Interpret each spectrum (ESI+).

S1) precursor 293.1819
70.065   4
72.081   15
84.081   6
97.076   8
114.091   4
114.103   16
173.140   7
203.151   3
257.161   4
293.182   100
Ion C11H25N4O5+, likely [M+H]+ of C11H24N4O5; structure open. Likely class: Organooxygen compounds. Eluted at 1.1 min.
Possible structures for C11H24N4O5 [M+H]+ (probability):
  NC(N)=NCCCCNCC(=O)C(O)C(O)C(O)CO (in silico), p=10%
  NC(N)=NCCCCNC(C=O)C(O)C(O)C(O)CO (in silico), p=5%
  NC(N)=NCCCCNCC1(O)OCC(O)C(O)C1O (in silico), p=3%
  other, p=82%
Assigned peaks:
  70.065: C4H8N+
  72.081: C4H10N+
  84.081: C5H10N+
  97.076: C5H9N2+
  114.091: C6H12NO+
  114.103: C5H12N3+
  173.140: C7H17N4O+
  203.151: C8H19N4O2+
  257.161: C11H21N4O3+
  293.182: C11H25N4O5+ (precursor)

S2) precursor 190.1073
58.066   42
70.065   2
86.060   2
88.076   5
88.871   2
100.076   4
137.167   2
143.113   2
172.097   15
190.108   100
Ion formula C8H16NO4+; adduct and structure open. Eluted at 1.3 min.
Assigned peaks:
  58.066: C3H8N+
  70.065: C4H8N+
  86.060: C4H8NO+
  88.076: C4H10NO+
  100.076: C5H10NO+
  172.097: C8H14NO3+
  190.108: C8H16NO4+ (precursor)

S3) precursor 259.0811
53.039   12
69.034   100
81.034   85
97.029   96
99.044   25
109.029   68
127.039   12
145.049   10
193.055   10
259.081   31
Ion formula C11H15O7+; adduct and structure open. Eluted at 1.3 min.
Assigned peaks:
  53.039: C4H5+
  69.034: C4H5O+
  81.034: C5H5O+
  97.029: C5H5O2+
  99.044: C5H7O2+
  109.029: C6H5O2+
  127.039: C6H7O3+
  145.049: C6H9O4+
  259.081: C11H15O7+ (precursor)

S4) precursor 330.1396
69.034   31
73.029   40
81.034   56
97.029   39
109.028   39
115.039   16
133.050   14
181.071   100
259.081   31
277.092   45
Ion C11H24NO10+, likely [M+NH4]+ of C11H20O10; structure open. Likely class: Organooxygen compounds. Eluted at 1.3 min.
Possible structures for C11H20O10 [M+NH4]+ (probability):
  Vicianose, OC1COC(OCC2OC(O)C(O)C(O)C2O)C(O)C1O, p=30%
  2-O-(beta-Arabinopyranosyl)-myoinositol, OC1COC(OC2C(O)C(O)C(O)C(O)C2O)C(O)C1O, p=15%
  other, p=55%
Assigned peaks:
  69.034: C4H5O+
  73.029: C3H5O2+
  81.034: C5H5O+
  97.029: C5H5O2+
  109.028: C6H5O2+
  115.039: C5H7O3+
  133.050: C5H9O4+
  181.071: C6H13O6+
  259.081: C11H15O7+
  277.092: C11H17O8+

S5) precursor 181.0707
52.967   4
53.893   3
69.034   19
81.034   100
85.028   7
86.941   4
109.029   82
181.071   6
Ion formula C6H13O6+; adduct and structure open. Likely class: Organooxygen compounds. Eluted at 1.3 min.
Assigned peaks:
  69.034: C4H5O+
  81.034: C5H5O+
  85.028: C4H5O2+
  109.029: C6H5O2+
  181.071: C6H13O6+ (precursor)

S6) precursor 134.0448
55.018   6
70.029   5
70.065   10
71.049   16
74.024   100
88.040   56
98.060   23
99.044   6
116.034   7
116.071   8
Ion formula C4H8NO4+; adduct and structure open. Eluted at 1.3 min.
Assigned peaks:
  55.018: C3H3O+
  70.029: C3H4NO+
  74.024: C2H4NO2+
  88.040: C3H6NO2+
  116.034: C4H6NO3+

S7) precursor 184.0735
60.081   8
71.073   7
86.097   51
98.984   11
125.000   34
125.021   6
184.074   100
[M]+ of Phosphocholine (C5H15NO4P); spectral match. C[N+](C)(C)CCOP(=O)(O)O. Belongs to Organonitrogen compounds. Eluted at 1.3 min.
Assigned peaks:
  60.081: C3H10N+ protonated trimethylamine
  86.097: C5H12N+
  98.984: H4O4P+
  125.000: C2H6O4P+
  184.074: C5H15NO4P+ (precursor)

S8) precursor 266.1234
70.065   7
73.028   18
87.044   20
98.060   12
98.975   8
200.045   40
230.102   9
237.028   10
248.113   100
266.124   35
Ion C10H20NO7+, likely [M+H]+ of C10H19NO7; structure open. Eluted at 1.3 min.
Possible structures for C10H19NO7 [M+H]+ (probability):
  O=C(O)CCCNCC1(O)OCC(O)C(O)C1O, p=33%
  1-[(3-carboxypropyl)amino]-1-deoxy-fructofuranose, O=C(O)CCCNCC1(O)OC(CO)C(O)C1O, p=14%
  OC1CNC(COC2OCC(O)C(O)C2O)C1O, p=4%
  other, p=49%
Assigned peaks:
  70.065: C4H8N+
  73.028: C3H5O2+
  87.044: C4H7O2+
  98.060: C5H8NO+
  230.102: C10H16NO5+
  248.113: C10H18NO6+
  266.124: C10H20NO7+ (precursor)

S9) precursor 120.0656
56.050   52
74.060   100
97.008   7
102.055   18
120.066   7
Ion C4H10NO3+, likely [M+H]+ of C4H9NO3; structure open. Eluted at 1.3 min.
Possible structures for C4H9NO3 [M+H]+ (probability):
  threonine, CC(O)C(N)C(=O)O, p=16%
  other, p=84%
Assigned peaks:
  56.050: C3H6N+
  74.060: C3H8NO+
  102.055: C4H8NO2+
  120.066: C4H10NO3+ (precursor)

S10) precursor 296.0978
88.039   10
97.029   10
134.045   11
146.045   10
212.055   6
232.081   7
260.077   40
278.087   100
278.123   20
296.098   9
Ion C10H18NO9+, likely [M+H]+ of C10H17NO9; structure open. Eluted at 1.4 min.
Assigned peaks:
  88.039: C3H6NO2+
  97.029: C5H5O2+
  134.045: C4H8NO4+
  146.045: C5H8NO4+
  212.055: C9H10NO5+
  232.081: C9H14NO6+
  260.077: C10H14NO7+
  278.087: C10H16NO8+
  296.098: C10H18NO9+ (precursor)

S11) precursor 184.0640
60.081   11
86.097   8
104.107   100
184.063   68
Ion formula C5H14NO4S+; adduct and structure open. Likely class: Organic sulfuric acids and derivatives. Eluted at 1.4 min.
Assigned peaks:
  60.081: C3H10N+
  86.097: C5H12N+
  104.107: C5H14NO+
  184.063: C5H14NO4S+ (precursor)

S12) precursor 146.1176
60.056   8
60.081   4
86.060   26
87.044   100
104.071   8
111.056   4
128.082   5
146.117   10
Ion formula C7H16NO2+; adduct and structure open. Eluted at 1.5 min.
Assigned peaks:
  86.060: C4H8NO+
  87.044: C4H7O2+
  104.071: C4H10NO2+
  146.117: C7H16NO2+ (precursor)

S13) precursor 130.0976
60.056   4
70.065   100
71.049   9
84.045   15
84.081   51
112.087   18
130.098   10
Ion formula C5H12N3O+; adduct and structure open. Eluted at 1.5 min.
Possible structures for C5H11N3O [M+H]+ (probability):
  4-guanidinobutanal, N=C(N)NCCCC=O, p=24%
  2-hydroxypyrrolidine-1-carboximidamide, N=C(N)N1CCCC1O, p=4%
  other, p=72%
Assigned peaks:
  70.065: C4H8N+
  71.049: C4H7O+
  84.045: C4H6NO+
  112.087: C5H10N3+
  130.098: C5H12N3O+ (precursor)

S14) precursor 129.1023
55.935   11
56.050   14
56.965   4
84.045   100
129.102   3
Ion formula C6H13N2O+; adduct and structure open. May be an in-source fragment. Eluted at 2.2 min.
Assigned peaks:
  56.050: C3H6N+
  84.045: C4H6NO+
  129.102: C6H13N2O+ (precursor)

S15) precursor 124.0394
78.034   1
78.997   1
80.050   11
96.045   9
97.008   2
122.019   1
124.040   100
Ion formula C6H6NO2+; adduct and structure open. Eluted at 2.2 min.
Assigned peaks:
  78.034: C5H4N+
  80.050: C5H6N+
  96.045: C5H6NO+
  124.040: C6H6NO2+ (precursor)

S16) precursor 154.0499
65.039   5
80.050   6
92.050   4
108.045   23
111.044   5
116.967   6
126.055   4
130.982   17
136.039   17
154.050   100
Ion C7H8NO3+, likely [M+H]+ of C7H7NO3; structure open. Likely class: Benzene and substituted derivatives. Eluted at 2.3 min.
Possible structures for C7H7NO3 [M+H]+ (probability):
  5-Aminosalicylic acid, Nc1ccc(O)c(C(=O)O)c1, p=21%
  3-amino-4-hydroxybenzoic acid, Nc1cc(C(=O)O)ccc1O, p=5%
  4-hydroxy-3-hydroxyiminocyclohexa-1,5-diene-1-carbaldehyde, O=CC1=CC(=NO)C(O)C=C1, p=5%
  other, p=69%
Assigned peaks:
  65.039: C5H5+
  80.050: C5H6N+
  92.050: C6H6N+
  108.045: C6H6NO+
  111.044: C6H7O2+
  126.055: C6H8NO2+
  136.039: C7H6NO2+
  154.050: C7H8NO3+ (precursor)

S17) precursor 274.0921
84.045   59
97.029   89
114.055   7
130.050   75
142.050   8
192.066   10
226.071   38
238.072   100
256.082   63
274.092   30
Ion formula C11H16NO7+; adduct and structure open. Likely class: Carboxylic acids and derivatives. Eluted at 2.5 min.
Possible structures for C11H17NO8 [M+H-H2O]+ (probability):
  N-Fructosyl pyroglutamate, O=C(O)C1CCC(=O)N1CC1(O)OC(CO)C(O)C1O, p=12%
  O=C(O)C1CCC(=O)N1CC1(O)OCC(O)C(O)C1O, p=7%
  O=C(CN1C(=O)CCC1C(=O)O)C(O)C(O)C(O)CO, p=4%
  other, p=77%
Assigned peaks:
  84.045: C4H6NO+
  97.029: C5H5O2+
  114.055: C5H8NO2+
  130.050: C5H8NO3+
  142.050: C6H8NO3+
  192.066: C10H10NO3+
  226.071: C10H12NO5+
  238.072: C11H12NO5+
  256.082: C11H14NO6+
  274.092: C11H16NO7+ (precursor)

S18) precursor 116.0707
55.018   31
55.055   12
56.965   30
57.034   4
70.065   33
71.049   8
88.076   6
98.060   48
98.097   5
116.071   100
Ion formula C5H10NO2+; adduct and structure open. Eluted at 2.7 min.
Assigned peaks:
  55.018: C3H3O+
  55.055: C4H7+
  57.034: C3H5O+
  70.065: C4H8N+
  71.049: C4H7O+
  88.076: C4H10NO+
  98.060: C5H8NO+
  116.071: C5H10NO2+ (precursor)

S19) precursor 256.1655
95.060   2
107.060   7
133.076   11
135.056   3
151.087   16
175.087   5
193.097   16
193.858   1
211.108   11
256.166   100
Ion formula C12H22N3O3+; adduct and structure open. Eluted at 4.1 min.
Assigned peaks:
  95.060: C5H7N2+
  107.060: C6H7N2+
  133.076: C8H9N2+
  135.056: C7H7N2O+
  151.087: C8H11N2O+
  175.087: C10H11N2O+
  193.097: C10H13N2O2+
  211.108: C10H15N2O3+
  256.166: C12H22N3O3+ (precursor)

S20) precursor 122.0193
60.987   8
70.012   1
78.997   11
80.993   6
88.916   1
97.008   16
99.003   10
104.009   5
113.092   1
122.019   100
No confident match or formula. Eluted at 4.2 min.

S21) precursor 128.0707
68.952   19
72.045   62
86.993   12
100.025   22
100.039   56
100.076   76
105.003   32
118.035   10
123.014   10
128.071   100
Ion formula C6H10NO2+; adduct and structure open. Eluted at 4.4 min.
Possible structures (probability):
  N-Ethylsuccinimide, CCN1C(=O)CCC1=O as [M+H]+, p=30%
  4-(ethylamino)-4-oxobutanoic acid, CCNC(=O)CCC(=O)O as [M+H-H2O]+ (in silico), p=4%
  other, p=66%
Assigned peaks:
  72.045: C3H6NO+
  100.039: C4H6NO2+
  100.076: C5H10NO+
  128.071: C6H10NO2+ (precursor)

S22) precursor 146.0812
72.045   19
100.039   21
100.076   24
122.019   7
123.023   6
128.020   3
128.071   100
Ion C6H12NO3+, likely [M+H]+ of C6H11NO3; structure open. Eluted at 4.4 min.
Assigned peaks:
  72.045: C3H6NO+
  100.039: C4H6NO2+
  100.076: C5H10NO+
  128.071: C6H10NO2+

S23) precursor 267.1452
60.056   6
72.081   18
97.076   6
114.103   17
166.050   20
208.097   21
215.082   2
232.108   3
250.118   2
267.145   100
Ion C12H19N4O3+, likely [M+H]+ of C12H18N4O3; structure open. Likely class: Benzene and substituted derivatives. Eluted at 4.6 min.
Assigned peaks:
  72.081: C4H10N+
  97.076: C5H9N2+
  114.103: C5H12N3+
  166.050: C8H8NO3+
  208.097: C11H14NO3+
  232.108: C12H14N3O2+
  267.145: C12H19N4O3+ (precursor)

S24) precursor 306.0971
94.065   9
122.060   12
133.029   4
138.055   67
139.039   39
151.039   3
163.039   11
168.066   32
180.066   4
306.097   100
Ion C15H16NO6+, likely [M+H]+ of C15H15NO6; structure open. Eluted at 4.7 min.
Possible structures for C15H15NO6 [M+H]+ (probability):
  Nc1c(O)cc(C2Oc3cc(O)cc(O)c3CC2O)cc1O, p=15%
  Nc1cc(C2Oc3cc(O)cc(O)c3CC2O)cc(O)c1O (in silico), p=4%
  other, p=81%
Assigned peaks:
  94.065: C6H8N+
  122.060: C7H8NO+
  133.029: C8H5O2+
  138.055: C7H8NO2+
  139.039: C7H7O3+
  163.039: C9H7O3+
  168.066: C8H10NO3+
  180.066: C9H10NO3+
  306.097: C15H16NO6+ (precursor)

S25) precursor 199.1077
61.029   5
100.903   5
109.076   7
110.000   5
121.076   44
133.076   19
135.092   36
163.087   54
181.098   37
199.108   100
Ion C9H15N2O3+, likely [M+H]+ of C9H14N2O3; structure open. Eluted at 4.8 min.
Possible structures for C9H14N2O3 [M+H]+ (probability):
  2-Methyl-3-(2',3',4'-trihydroxybutyl)pyrazine, Cc1nccnc1CC(O)C(O)CO, p=26%
  4-(6-methylpyrazin-2-yl)butane-1,2,3-triol, Cc1cncc(CC(O)C(O)CO)n1, p=22%
  other, p=52%
Assigned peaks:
  61.029: C2H5O2+
  109.076: C6H9N2+
  121.076: C7H9N2+
  133.076: C8H9N2+
  135.092: C8H11N2+
  163.087: C9H11N2O+
  181.098: C9H13N2O2+
  199.108: C9H15N2O3+ (precursor)

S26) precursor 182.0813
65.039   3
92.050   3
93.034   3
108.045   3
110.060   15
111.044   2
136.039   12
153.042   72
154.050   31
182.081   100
Ion C9H12NO3+, likely [M+H]+ of C9H11NO3; structure open. Eluted at 5.0 min.
Assigned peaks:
  65.039: C5H5+
  92.050: C6H6N+
  93.034: C6H5O+
  110.060: C6H8NO+
  136.039: C7H6NO2+
  153.042: C7H7NO3+•
  154.050: C7H8NO3+
  182.081: C9H12NO3+ (precursor)

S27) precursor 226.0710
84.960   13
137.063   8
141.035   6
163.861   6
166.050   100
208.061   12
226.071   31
Ion C10H12NO5+, likely [M+H]+ of C10H11NO5; structure open. Eluted at 5.3 min.
Possible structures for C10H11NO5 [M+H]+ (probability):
  O=C(O)CCNc1cc(C(=O)O)ccc1O (in silico), p=20%
  other, p=80%
Assigned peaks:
  166.050: C8H8NO3+
  208.061: C10H10NO4+
  226.071: C10H12NO5+ (precursor)

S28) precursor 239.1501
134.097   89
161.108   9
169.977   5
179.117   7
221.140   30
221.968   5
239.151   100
Ion formula C11H19N4O2+; adduct and structure open. Eluted at 5.7 min.
Assigned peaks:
  134.097: C9H12N+
  161.108: C10H13N2+
  179.117: C10H15N2O+
  239.151: C11H19N4O2+ (precursor)

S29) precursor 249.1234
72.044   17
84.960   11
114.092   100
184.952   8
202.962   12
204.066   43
Tentative composition C13H17N2O3+. Eluted at 5.8 min.
Assigned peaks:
  72.044: C3H6NO+
  114.092: C6H12NO+
  204.066: C11H10NO3+

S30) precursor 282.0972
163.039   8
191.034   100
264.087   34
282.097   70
Ion formula C13H16NO6+; adduct and structure open. Eluted at 5.9 min.
Assigned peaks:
  163.039: C9H7O3+
  191.034: C10H7O4+
  264.087: C13H14NO5+
  282.097: C13H16NO6+ (precursor)

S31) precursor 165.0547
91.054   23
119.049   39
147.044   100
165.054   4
Ion formula C9H9O3+; adduct and structure open. Likely class: Cinnamic acids and derivatives. Eluted at 6.4 min.
Assigned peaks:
  91.054: C7H7+
  119.049: C8H7O+
  147.044: C9H7O2+
  165.054: C9H9O3+ (precursor)

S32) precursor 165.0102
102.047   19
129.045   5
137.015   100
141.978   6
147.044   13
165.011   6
Ion formula C9H6ClO+; adduct and structure open. Eluted at 6.7 min.
Assigned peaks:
  102.047: C8H6+•
  137.015: C8H6Cl+
  165.011: C9H6ClO+ (precursor)

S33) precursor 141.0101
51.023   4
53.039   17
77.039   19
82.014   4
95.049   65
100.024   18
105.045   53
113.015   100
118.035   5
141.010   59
Ion C7H6ClO+, likely [M+H]+ of C7H5ClO; structure open. Likely class: Benzene and substituted derivatives. Eluted at 6.7 min.
Possible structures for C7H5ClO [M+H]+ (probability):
  4-Chlorobenzaldehyde, O=Cc1ccc(Cl)cc1, p=24%
  2-Chlorobenzaldehyde, O=Cc1ccccc1Cl, p=13%
  3-chlorobenzaldehyde, O=Cc1cccc(Cl)c1, p=10%
  other, p=53%
Assigned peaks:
  53.039: C4H5+
  77.039: C6H5+
  113.015: C6H6Cl+
  141.010: C7H6ClO+ (precursor)

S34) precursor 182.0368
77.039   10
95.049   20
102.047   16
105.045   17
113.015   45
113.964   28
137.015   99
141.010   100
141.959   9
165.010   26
Tentative composition C9H9ClNO+. Eluted at 6.7 min.
Assigned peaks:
  77.039: C6H5+
  95.049: C6H7O+
  102.047: C8H6+•
  113.015: C6H6Cl+
  137.015: C8H6Cl+
  141.010: C7H6ClO+
  165.010: C9H6ClO+

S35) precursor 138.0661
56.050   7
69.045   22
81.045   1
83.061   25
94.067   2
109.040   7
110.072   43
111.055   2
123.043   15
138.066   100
Ion formula C6H8N3O+; adduct and structure open. Eluted at 6.9 min.
Assigned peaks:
  56.050: C3H6N+
  69.045: C3H5N2+
  83.061: C4H7N2+
  109.040: C5H5N2O+
  110.072: C5H8N3+
  111.055: C5H7N2O+
  123.043: C5H5N3O+•
  138.066: C6H8N3O+ (precursor)

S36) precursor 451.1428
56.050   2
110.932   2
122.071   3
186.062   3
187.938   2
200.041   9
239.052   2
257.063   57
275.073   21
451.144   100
Unassigned. Eluted at 7.0 min.

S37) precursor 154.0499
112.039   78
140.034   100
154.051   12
Ion C7H8NO3+, likely [M+H]+ of C7H7NO3; structure open. Likely class: Pyridines and derivatives. Eluted at 7.1 min.
Assigned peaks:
  112.039: C5H6NO2+
  140.034: C6H6NO3+
  154.051: C7H8NO3+ (precursor)

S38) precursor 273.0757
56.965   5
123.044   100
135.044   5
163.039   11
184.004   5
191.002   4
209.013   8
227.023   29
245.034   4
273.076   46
Ion formula C15H13O5+; adduct and structure open. Eluted at 8.0 min.
Assigned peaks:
  123.044: C7H7O2+
  135.044: C8H7O2+
  163.039: C9H7O3+
  273.076: C15H13O5+ (precursor)

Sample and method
Species: Camellia sinensis
Instrument: Thermo Q-Exactive Focus
Material: dark tea leaves
Treatment: Tian-jian tea
Factory: China Tea (Hunan) Anhua 1st Factory Co. Ltd
Time: 2 years storage
Dataset: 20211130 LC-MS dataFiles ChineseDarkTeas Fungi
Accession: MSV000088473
